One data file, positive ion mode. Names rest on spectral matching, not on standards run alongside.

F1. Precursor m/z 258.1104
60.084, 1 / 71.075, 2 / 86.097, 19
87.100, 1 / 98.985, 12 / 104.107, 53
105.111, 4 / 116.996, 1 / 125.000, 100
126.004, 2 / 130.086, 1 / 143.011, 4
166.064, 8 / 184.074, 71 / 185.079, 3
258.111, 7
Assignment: Putatively Glycero-3-phosphocholine (C8H20NO6P, [M+H]+): C(O)(CO)COP(=O)([O-])OCC[N+](C)(C)C. Retention time: 0.3 min.
Peak assignments: 86.097 C5H12N+ (C3H9O6P lost) | 98.985 H4O4P+ (C8H17NO2 lost) | 104.107 C5H14NO+ choline | 125.000 C2H6O4P+ (C6H15NO2 lost) | 166.064 C5H13NO3P+ (C3H8O3 lost) | 184.074 C5H15NO4P+ phosphocholine head group | 258.111 C8H21NO6P+ precursor

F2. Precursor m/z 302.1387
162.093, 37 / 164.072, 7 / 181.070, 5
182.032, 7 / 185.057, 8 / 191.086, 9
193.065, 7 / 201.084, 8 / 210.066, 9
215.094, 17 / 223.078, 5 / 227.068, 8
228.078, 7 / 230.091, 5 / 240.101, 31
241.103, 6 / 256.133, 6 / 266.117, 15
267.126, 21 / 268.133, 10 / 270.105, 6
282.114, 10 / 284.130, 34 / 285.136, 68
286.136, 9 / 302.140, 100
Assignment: Ion formula C17H20NO4+; adduct and structure open. Retention time: 0.4 min.
Peak assignments: 162.093 C10H12NO+ (C7H8O3 lost) | 164.072 C9H10NO2+ (C8H10O2 lost) | 191.086 C15H11+ (C2H9NO4 lost) | 193.065 C14H9O+ (C3H11NO3 lost) | 215.094 C13H13NO2+• | 228.078 C14H12O3+• | 266.117 C17H16NO2+ (2 H2O lost) | 267.126 C17H17NO2+• | 285.136 C17H19NO3+• | 302.140 C17H20NO4+ precursor
Structure candidates for C17H19NO4 [M+H]+, most likely first: Noroxycodone, COc1ccc2c3c1OC1C(=O)CCC4(O)C(C2)NCCC314 0.27 | 14-Hydroxymorphine, CN1CCC23c4c5ccc(O)c4OC2C(O)C=CC3(O)C1C5 0.06 | O=C1CCC2(O)C3Cc4ccc(O)c5c4C2(CCCN3)C1O5 0.04 | Oxymorphone, CN1CCC23c4c5ccc(O)c4OC2C(=O)CCC3(O)C1C5 0.03 | none of these 0.60

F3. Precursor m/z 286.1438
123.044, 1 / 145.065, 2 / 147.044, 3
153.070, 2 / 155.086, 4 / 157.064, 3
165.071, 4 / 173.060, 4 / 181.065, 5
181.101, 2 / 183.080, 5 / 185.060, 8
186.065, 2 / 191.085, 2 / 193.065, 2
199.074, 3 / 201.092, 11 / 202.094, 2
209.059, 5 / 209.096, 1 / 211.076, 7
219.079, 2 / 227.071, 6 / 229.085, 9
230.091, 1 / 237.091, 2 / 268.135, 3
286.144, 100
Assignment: Ion formula C17H20NO3+; adduct and structure open. Retention time: 0.5 min.
Peak assignments: 123.044 C7H7O2+ (C10H13NO lost) | 145.065 C10H9O+ (C7H11NO2 lost) | 147.044 C9H7O2+ (C8H13NO lost) | 153.070 C12H9+ (C5H11NO3 lost) | 155.086 C12H11+ (C5H9NO3 lost) | 165.071 C13H9+ (C4H11NO3 lost) | 173.060 C11H9O2+ (C6H11NO lost) | 181.065 C13H9O+ (C4H11NO2 lost) | 181.101 C14H13+ (C3H7NO3 lost) | 185.060 C12H9O2+ (C5H11NO lost) | 191.085 C15H11+ (C2H9NO3 lost) | 193.065 C14H9O+ (C3H11NO2 lost) | 201.092 C13H13O2+ (C4H7NO lost) | 209.096 C15H13O+ (C2H7NO2 lost) | 211.076 C14H11O2+ (C3H9NO lost) | 227.071 C14H11O3+ (C3H9N lost) | 286.144 C17H20NO3+ precursor

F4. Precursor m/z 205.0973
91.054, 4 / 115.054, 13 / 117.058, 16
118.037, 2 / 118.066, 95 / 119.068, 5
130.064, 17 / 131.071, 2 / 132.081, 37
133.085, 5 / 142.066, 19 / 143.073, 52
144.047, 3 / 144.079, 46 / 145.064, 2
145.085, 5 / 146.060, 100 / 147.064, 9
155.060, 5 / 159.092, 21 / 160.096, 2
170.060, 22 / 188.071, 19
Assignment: [M+H]+ of Tryptophan (C11H12N2O2); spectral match. NC(Cc1c[nH]c2ccccc12)C(=O)O. Retention time: 0.9 min.
Peak assignments: 91.054 C7H7+ (C4H6N2O2 lost) | 115.054 C9H7+ (C2H6N2O2 lost) | 117.058 C8H7N+• | 118.066 C8H8N+ (C3H5NO2 lost) | 130.064 C9H8N+ indolylmethyl (quinolinium) | 132.081 C9H10N+ (C2H3NO2 lost) | 142.066 C10H8N+ (CH5NO2 lost) | 143.073 C10H9N+• | 146.060 C9H8NO+ (C2H5NO lost) | 159.092 C10H11N2+ tryptophan immonium | 170.060 C11H8NO+ (H2O + NH3 lost) | 188.071 C11H10NO2+ (NH3 lost)

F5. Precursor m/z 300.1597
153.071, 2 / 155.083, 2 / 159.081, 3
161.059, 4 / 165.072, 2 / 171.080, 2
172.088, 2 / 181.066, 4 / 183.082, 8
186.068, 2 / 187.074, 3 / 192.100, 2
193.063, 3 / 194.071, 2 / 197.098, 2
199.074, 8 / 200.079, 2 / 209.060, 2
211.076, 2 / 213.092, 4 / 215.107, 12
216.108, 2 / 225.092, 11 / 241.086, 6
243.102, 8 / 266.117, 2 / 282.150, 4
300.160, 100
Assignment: Putatively Codeine (C18H21NO3, [M+H]+): COc1ccc2c3c1OC1C(O)C=CC4C(C2)N(C)CCC341. Retention time: 1.3 min.
Peak assignments: 153.071 C12H9+ (C6H13NO3 lost) | 159.081 C11H11O+ (C7H11NO2 lost) | 181.066 C13H9O+ (C5H13NO2 lost) | 183.082 C13H11O+ (C5H11NO2 lost) | 186.068 C12H10O2+• | 211.076 C14H11O2+ (C4H11NO lost) | 213.092 C14H13O2+ (C4H9NO lost) | 215.107 C14H15O2+ (C4H7NO lost) | 225.092 C15H13O2+ (C3H9NO lost) | 241.086 C15H13O3+ (C3H9N lost) | 243.102 C15H15O3+ (C3H7N lost) | 266.117 C17H16NO2+ (CH6O lost) | 282.150 C18H20NO2+ (H2O lost) | 300.160 C18H22NO3+ precursor

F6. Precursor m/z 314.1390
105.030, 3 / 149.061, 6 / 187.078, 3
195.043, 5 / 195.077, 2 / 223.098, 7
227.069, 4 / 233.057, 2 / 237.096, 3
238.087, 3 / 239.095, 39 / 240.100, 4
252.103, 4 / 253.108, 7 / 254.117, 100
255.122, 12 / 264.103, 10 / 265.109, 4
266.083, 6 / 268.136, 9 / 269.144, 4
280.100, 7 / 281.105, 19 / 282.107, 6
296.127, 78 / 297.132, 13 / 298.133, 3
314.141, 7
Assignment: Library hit: 14-Hydroxycodeinone; C18H19NO4; [M+H]+; COc1ccc2c3c1OC1C(=O)C=CC4(O)C(C2)N(C)CCC314. Retention time: 2.2 min.
Peak assignments: 223.098 C12H15O4+ (C6H5N lost) | 238.087 C15H12NO2+ (C3H8O2 lost) | 239.095 C15H13NO2+• | 252.103 C16H14NO2+ (C2H6O2 lost) | 254.117 C16H16NO2+ (C2H4O2 lost) | 264.103 C17H14NO2+ (CH6O2 lost) | 281.105 C17H15NO3+• | 314.141 C18H20NO4+ precursor

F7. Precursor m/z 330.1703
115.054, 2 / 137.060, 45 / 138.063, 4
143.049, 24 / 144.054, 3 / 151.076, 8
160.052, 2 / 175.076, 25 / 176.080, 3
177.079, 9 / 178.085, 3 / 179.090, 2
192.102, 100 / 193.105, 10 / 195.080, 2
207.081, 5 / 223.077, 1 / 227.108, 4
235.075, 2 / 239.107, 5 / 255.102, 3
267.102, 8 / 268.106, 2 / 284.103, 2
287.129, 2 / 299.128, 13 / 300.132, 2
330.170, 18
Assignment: Level 2: Reticuline | C19H23NO4 | [M+H]+ | Oc1cc2c(cc1OC)CCN(C)C2Cc1ccc(OC)c(O)c1. Retention time: 3.4 min.
Peak assignments: 115.054 C9H7+ | 137.060 C8H9O2+ (C11H15NO2 lost) | 143.049 C10H7O+ (C9H17NO3 lost) | 151.076 C9H11O2+ (C10H13NO2 lost) | 175.076 C11H11O2+ (C8H13NO2 lost) | 192.102 C11H14NO2+ (C8H10O2 lost) | 195.080 C14H11O+ (C5H13NO3 lost) | 227.108 C15H15O2+ (C4H9NO2 lost) | 235.075 C16H11O2+ (C3H13NO2 lost) | 239.107 C16H15O2+ (C3H9NO2 lost) | 255.102 C16H15O3+ (C3H9NO lost) | 267.102 C17H15O3+ (C2H9NO lost) | 287.129 C17H19O4+ (C2H5N lost) | 299.128 C18H19O4+ (CH5N lost) | 330.170 C19H24NO4+ precursor

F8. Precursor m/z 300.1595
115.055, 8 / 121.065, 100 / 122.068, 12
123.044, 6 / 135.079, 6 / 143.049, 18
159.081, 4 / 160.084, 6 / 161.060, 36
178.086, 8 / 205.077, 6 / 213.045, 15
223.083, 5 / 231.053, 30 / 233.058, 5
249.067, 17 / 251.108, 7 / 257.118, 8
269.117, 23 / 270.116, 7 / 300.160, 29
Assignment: Ion formula C18H22NO3+; adduct and structure open. Retention time: 3.4 min.
Peak assignments: 115.055 C9H7+ (C9H15NO3 lost) | 121.065 C8H9O+ (C10H13NO2 lost) | 123.044 C7H7O2+ (C11H15NO lost) | 143.049 C10H7O+ (C8H15NO2 lost) | 159.081 C11H11O+ (C7H11NO2 lost) | 161.060 C10H9O2+ (C8H13NO lost) | 251.108 C17H15O2+ (CH7NO lost) | 257.118 C16H17O3+ (C2H5N lost) | 300.160 C18H22NO3+ precursor

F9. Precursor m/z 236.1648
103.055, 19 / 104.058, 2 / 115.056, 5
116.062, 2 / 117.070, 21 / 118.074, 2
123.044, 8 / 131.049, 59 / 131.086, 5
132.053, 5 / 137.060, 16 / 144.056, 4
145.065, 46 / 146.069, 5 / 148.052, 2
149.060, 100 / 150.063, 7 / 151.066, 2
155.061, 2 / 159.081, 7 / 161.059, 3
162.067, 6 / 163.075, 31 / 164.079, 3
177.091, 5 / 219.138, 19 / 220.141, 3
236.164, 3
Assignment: Ion formula C14H22NO2+; adduct and structure open. Retention time: 3.5 min.
Peak assignments: 103.055 C8H7+ (C6H15NO2 lost) | 117.070 C9H9+ (C5H13NO2 lost) | 123.044 C7H7O2+ (C7H15N lost) | 131.086 C10H11+ (C4H11NO2 lost) | 137.060 C8H9O2+ (C6H13N lost) | 149.060 C9H9O2+ (C5H13N lost) | 159.081 C11H11O+ (C3H11NO lost) | 163.075 C10H11O2+ (C4H11N lost) | 177.091 C11H13O2+ (C3H9N lost) | 219.138 C14H19O2+ (NH3 lost) | 236.164 C14H22NO2+ precursor

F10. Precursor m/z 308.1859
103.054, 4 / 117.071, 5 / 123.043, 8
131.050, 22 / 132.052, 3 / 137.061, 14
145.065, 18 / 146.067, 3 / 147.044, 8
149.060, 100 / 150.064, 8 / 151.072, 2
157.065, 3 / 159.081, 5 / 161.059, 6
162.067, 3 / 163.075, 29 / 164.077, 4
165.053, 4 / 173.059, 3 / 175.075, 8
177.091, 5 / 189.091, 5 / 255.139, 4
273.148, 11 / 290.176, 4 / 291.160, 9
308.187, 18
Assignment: Ion formula C17H26NO4+; adduct and structure open. Retention time: 3.5 min.
Peak assignments: 117.071 C9H9+ (C8H17NO4 lost) | 131.050 C9H7O+ (C8H19NO3 lost) | 137.061 C8H9O2+ (C9H17NO2 lost) | 145.065 C10H9O+ (C7H17NO3 lost) | 147.044 C9H7O2+ (C8H19NO2 lost) | 149.060 C9H9O2+ (C8H17NO2 lost) | 159.081 C11H11O+ (C6H15NO3 lost) | 161.059 C10H9O2+ (C7H17NO2 lost) | 163.075 C10H11O2+ (C7H15NO2 lost) | 175.075 C11H11O2+ (C6H15NO2 lost) | 177.091 C11H13O2+ (C6H13NO2 lost) | 189.091 C12H13O2+ (C5H13NO2 lost) | 255.139 C17H19O2+ (2 H2O + NH3 lost) | 291.160 C17H23O4+ (NH3 lost) | 308.187 C17H26NO4+ precursor

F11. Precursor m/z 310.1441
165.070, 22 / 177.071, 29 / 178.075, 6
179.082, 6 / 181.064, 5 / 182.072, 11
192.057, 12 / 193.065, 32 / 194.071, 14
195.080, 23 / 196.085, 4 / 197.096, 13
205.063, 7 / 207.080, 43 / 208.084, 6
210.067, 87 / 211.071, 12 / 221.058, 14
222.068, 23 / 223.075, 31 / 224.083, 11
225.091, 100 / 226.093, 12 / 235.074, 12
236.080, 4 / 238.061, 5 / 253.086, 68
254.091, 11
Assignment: Ion formula C19H20NO3+; adduct and structure open. Retention time: 3.6 min.
Peak assignments: 165.070 C13H9+ (C6H11NO3 lost) | 177.071 C14H9+ (C5H11NO3 lost) | 192.057 C14H8O+• | 193.065 C14H9O+ (C5H11NO2 lost) | 195.080 C14H11O+ (C5H9NO2 lost) | 197.096 C14H13O+ (C5H7NO2 lost) | 210.067 C14H10O2+• | 222.068 C15H10O2+• | 223.075 C15H11O2+ (C4H9NO lost) | 224.083 C15H12O2+• | 225.091 C15H13O2+ (C4H7NO lost) | 253.086 C16H13O3+ (C3H7N lost)

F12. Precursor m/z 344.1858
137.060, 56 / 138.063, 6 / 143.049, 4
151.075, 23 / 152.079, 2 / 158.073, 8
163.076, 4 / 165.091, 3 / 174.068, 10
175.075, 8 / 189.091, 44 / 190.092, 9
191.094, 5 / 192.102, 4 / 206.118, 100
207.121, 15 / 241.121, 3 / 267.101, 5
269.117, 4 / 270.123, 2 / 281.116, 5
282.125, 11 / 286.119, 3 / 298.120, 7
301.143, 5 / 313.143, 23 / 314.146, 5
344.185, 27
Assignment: Ion formula C20H26NO4+; adduct and structure open. Class: Isoquinolines and derivatives. Retention time: 3.7 min.
Peak assignments: 137.060 C8H9O2+ | 143.049 C10H7O+ | 151.075 C9H11O2+ (C11H15NO2 lost) | 174.068 C11H10O2+• | 175.075 C11H11O2+ (C9H15NO2 lost) | 189.091 C12H13O2+ (C8H13NO2 lost) | 192.102 C11H14NO2+ (C9H12O2 lost) | 206.118 C12H16NO2+ (C8H10O2 lost) | 344.185 C20H26NO4+ precursor

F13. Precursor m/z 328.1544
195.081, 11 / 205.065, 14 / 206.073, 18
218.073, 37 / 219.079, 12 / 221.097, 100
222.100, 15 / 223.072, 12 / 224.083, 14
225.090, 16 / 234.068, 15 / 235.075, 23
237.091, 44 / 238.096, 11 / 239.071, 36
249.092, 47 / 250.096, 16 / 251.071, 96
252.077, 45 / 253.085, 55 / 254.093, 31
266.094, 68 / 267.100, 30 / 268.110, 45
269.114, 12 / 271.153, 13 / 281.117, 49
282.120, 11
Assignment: Ion formula C19H22NO4+; adduct and structure open. Retention time: 3.8 min.
Peak assignments: 195.081 C14H11O+ (C5H11NO3 lost) | 206.073 C15H10O+• | 218.073 C16H10O+• | 221.097 C16H13O+ (C3H9NO3 lost) | 224.083 C15H12O2+• | 234.068 C16H10O2+• | 235.075 C16H11O2+ (C3H11NO2 lost) | 237.091 C16H13O2+ (C3H9NO2 lost) | 239.071 C15H11O3+ (C4H11NO lost) | 249.092 C17H13O2+ (C2H9NO2 lost) | 251.071 C16H11O3+ (C3H11NO lost) | 266.094 C17H14O3+• | 268.110 C17H16O3+•

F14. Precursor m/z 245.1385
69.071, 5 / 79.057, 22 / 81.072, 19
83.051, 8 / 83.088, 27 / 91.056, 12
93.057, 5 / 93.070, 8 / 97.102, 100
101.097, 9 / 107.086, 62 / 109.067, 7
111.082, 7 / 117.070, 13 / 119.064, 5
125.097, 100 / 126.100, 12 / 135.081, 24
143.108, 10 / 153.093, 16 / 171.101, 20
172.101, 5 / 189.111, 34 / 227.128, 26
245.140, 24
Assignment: Ion formula C12H21O5+; adduct and structure open. Retention time: 3.9 min.
Peak assignments: 93.070 C7H9+ (C5H12O5 lost) | 97.102 C7H13+ (C5H8O5 lost) | 101.097 C6H13O+ (C6H8O4 lost) | 107.086 C8H11+ (C4H10O5 lost) | 117.070 C9H9+ (C3H12O5 lost) | 125.097 C8H13O+ (C4H8O4 lost) | 135.081 C9H11O+ (C3H10O4 lost) | 143.108 C8H15O2+ (C4H6O3 lost) | 227.128 C12H19O4+ (H2O lost) | 245.140 C12H21O5+ precursor

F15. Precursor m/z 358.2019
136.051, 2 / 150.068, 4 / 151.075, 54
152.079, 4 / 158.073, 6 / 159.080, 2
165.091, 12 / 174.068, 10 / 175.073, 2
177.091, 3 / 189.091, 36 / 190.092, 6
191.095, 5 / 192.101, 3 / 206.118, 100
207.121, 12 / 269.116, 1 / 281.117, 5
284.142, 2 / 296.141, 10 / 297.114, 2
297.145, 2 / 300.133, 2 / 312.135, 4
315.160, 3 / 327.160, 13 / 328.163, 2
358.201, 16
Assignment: [M+H]+ of Laudanosine (C21H27NO4); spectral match. COc1ccc(CC2c3cc(OC)c(OC)cc3CCN2C)cc1OC. Retention time: 4.0 min.
Peak assignments: 151.075 C9H11O2+ | 159.080 C11H11O+ (C10H17NO3 lost) | 165.091 C10H13O2+ (C11H15NO2 lost) | 177.091 C11H13O2+ (C10H15NO2 lost) | 189.091 C12H13O2+ (C9H15NO2 lost) | 206.118 C12H16NO2+ (C9H12O2 lost) | 281.117 C18H17O3+ (C3H11NO lost) | 296.141 C19H20O3+• | 327.160 C20H23O4+ (CH5N lost) | 358.201 C21H28NO4+ precursor

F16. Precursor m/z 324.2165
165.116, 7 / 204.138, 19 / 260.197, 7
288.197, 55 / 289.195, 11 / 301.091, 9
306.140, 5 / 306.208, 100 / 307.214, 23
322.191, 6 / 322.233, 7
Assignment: Ion C18H30NO4+, likely [M+H]+ of C18H29NO4; structure open. Retention time: 4.4 min.
Peak assignments: 204.138 C13H18NO+ (C5H12O3 lost) | 288.197 C18H26NO2+ (2 H2O lost) | 306.208 C18H28NO3+ (H2O lost)

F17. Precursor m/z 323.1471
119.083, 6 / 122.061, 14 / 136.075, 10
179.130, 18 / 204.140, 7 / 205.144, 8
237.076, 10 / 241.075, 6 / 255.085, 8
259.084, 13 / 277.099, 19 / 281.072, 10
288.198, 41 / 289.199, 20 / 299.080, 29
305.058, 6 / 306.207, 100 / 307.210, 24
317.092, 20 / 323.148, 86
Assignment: No confident match or formula. Retention time: 4.5 min.

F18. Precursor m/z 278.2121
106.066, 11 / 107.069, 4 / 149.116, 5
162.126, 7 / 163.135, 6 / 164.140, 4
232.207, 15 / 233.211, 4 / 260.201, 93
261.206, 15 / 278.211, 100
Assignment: Ion C17H28NO2+, likely [M+H]+ of C17H27NO2; structure open. Class: Pyridines and derivatives. Retention time: 4.6 min.
Peak assignments: 106.066 C7H8N+ (C10H20O2 lost) | 232.207 C16H26N+ (CH2O2 lost) | 260.201 C17H26NO+ (H2O lost) | 278.211 C17H28NO2+ precursor
Structure candidates for C17H27NO2 [M+H]+, most likely first: CCCCc1ccc(CCCCCCCC(=O)O)nc1 (in silico) 0.12 | none of these 0.88

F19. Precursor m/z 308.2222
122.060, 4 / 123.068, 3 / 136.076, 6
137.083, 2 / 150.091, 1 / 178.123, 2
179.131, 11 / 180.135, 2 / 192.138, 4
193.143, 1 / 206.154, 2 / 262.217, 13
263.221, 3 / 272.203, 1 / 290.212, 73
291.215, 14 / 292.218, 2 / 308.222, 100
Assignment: Ion C18H30NO3+, likely [M+H]+ of C18H29NO3; structure open. Retention time: 4.7 min.
Peak assignments: 122.060 C7H8NO+ (C11H22O2 lost) | 136.076 C8H10NO+ (C10H20O2 lost) | 179.131 C11H17NO+• | 192.138 C12H18NO+ (C6H12O2 lost) | 262.217 C17H28NO+ (CH2O2 lost) | 290.212 C18H28NO2+ (H2O lost) | 308.222 C18H30NO3+ precursor

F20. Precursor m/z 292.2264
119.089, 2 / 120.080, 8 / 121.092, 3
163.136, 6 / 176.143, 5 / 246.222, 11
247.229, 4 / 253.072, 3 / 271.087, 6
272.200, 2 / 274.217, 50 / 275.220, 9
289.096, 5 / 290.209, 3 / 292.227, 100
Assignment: Ion C18H30NO2+, likely [M+H]+ of C18H29NO2; structure open. Retention time: 4.8 min.
Peak assignments: 120.080 C8H10N+ (C10H20O2 lost) | 163.136 C11H17N+• | 176.143 C12H18N+ (C6H12O2 lost) | 246.222 C17H28N+ (CH2O2 lost) | 274.217 C18H28NO+ (H2O lost) | 292.227 C18H30NO2+ precursor

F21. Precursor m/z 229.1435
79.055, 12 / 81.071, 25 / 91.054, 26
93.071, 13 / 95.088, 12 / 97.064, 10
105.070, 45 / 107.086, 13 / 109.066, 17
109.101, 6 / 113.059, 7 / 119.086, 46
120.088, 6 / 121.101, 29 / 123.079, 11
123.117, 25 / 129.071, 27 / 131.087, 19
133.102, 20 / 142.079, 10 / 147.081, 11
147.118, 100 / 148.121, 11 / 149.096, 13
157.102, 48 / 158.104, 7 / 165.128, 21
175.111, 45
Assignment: Level 3: C12H20O4 | [M+H]+ | FA 12:2;O2 or isomer. Retention time: 4.8 min.
Peak assignments: 79.055 C6H7+ (C6H14O4 lost) | 91.054 C7H7+ (C5H14O4 lost) | 97.064 C6H9O+ (C6H12O3 lost) | 105.070 C8H9+ (C4H12O4 lost) | 107.086 C8H11+ (C4H10O4 lost) | 109.101 C8H13+ (C4H8O4 lost) | 113.059 C6H9O2+ (C6H12O2 lost) | 119.086 C9H11+ (C3H10O4 lost) | 121.101 C9H13+ (C3H8O4 lost) | 123.117 C9H15+ (C3H6O4 lost) | 129.071 C10H9+ (C2H12O4 lost) | 133.102 C10H13+ (C2H8O4 lost) | 147.118 C11H15+ (CH6O4 lost) | 157.102 C12H13+ (H8O4 lost) | 165.128 C11H17O+ (CH2O2 + H2O lost) | 175.111 C12H15O+ (3 H2O lost)

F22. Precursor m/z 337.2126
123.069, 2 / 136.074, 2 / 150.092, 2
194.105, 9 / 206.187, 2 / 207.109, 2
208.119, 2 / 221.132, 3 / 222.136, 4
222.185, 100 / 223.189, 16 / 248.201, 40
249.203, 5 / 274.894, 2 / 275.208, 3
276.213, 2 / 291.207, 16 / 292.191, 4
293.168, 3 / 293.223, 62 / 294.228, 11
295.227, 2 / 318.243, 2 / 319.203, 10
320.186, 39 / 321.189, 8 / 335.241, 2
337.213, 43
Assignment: Ion C18H29N2O4+, likely [M+H]+ of C18H28N2O4; structure open. Retention time: 5.0 min.
Peak assignments: 222.185 C14H24NO+ (C4H5NO3 lost) | 248.201 C16H26NO+ (C2H3NO3 lost) | 291.207 C17H27N2O2+ (CH2O2 lost) | 293.223 C17H29N2O2+ (CO2 lost) | 319.203 C18H27N2O3+ (H2O lost) | 320.186 C18H26NO4+ (NH3 lost) | 337.213 C18H29N2O4+ precursor

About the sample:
Source given for the study: food metagenome
Instrument: maXis
Preparation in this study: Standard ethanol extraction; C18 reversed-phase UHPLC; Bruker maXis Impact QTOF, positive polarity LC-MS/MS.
This injection: material: poppy seed; extract: ethanol; method: C18 RP-UHPLC, positive mode, maXis Impact
Project: GFOP - Food - Plate11 grain nut
Keywords: Global FoodOmics, GFOP, food, grain, nut, metabolome
MassIVE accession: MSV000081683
